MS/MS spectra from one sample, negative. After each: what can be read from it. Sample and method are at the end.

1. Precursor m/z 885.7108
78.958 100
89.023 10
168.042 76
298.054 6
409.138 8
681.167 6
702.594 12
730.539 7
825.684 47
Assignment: Fragments are those of a sphingomyelin. Mass fits SM 44:2;O2, C49H97N2O6P, as [M+HCOO]-. Sum composition; the individual chains are not resolved. Eluted at 756 s.

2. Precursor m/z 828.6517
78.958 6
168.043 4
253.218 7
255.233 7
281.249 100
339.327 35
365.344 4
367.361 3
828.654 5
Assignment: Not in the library, but it fragments like PE 40:1 offset by +28.0313 = +C2H4. 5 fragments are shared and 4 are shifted. Ion C47H91NO8P-, neutral C47H92NO8P. Treat the relationship as a lead only. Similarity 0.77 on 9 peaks. Eluted at 757 s.

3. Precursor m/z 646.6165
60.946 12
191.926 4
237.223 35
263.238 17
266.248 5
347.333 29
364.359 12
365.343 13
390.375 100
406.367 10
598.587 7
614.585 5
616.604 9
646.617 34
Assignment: Composition C42H80NO3-; not identified further. Likely class: Sphingolipids. Eluted at 759 s.

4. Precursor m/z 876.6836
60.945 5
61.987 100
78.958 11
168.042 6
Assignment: No confident match or formula. Eluted at 763 s.

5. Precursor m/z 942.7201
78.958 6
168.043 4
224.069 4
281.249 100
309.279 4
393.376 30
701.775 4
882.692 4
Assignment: Likely formula C52H100NO8P ([M+HCOO]-, ion C53H101NO10P-). Eluted at 782 s.

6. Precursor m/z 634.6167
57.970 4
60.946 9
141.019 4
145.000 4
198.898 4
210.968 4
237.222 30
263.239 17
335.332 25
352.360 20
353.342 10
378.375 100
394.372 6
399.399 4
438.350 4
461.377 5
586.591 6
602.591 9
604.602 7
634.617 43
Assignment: Likely formula C41H81NO3 ([M-H]-, ion C41H80NO3-). Likely class: Sphingolipids. Eluted at 786 s.

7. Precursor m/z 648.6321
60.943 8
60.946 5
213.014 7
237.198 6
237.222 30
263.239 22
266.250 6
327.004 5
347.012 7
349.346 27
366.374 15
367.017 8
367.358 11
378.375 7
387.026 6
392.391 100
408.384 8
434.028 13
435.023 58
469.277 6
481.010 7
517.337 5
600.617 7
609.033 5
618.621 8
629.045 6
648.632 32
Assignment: Likely formula C42H83NO3 ([M-H]-, ion C42H82NO3-). Likely class: Sphingolipids. Eluted at 795 s.

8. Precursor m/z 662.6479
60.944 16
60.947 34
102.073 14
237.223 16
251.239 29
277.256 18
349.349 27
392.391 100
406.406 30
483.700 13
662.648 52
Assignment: Likely formula C43H85NO3 ([M-H]-, ion C43H84NO3-). Eluted at 807 s.

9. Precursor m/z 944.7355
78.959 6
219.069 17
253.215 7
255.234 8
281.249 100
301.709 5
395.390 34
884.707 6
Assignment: Likely formula C52H102NO8P ([M+HCOO]-, ion C53H103NO10P-). Eluted at 821 s.

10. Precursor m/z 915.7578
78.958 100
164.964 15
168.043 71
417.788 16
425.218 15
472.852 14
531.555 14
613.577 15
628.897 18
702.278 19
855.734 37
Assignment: Lipid: SM 46:1;O2 (C51H103N2O6P, [M+HCOO]-). Only the total of carbons and double bonds is known. Eluted at 821 s.

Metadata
Sample origin: Danio rerio
Instrument: Thermo Q Exactive HF-X Orbitrap
Sample: method: reversed phase C18, positive/negative switching, lipidomics; material: muscle; genotype: wild type; time: 4 weeks; chromatography: Reversed phase; ACQUITY UPLC BEH C18 (100 x 2.1mm,1.7um)
Data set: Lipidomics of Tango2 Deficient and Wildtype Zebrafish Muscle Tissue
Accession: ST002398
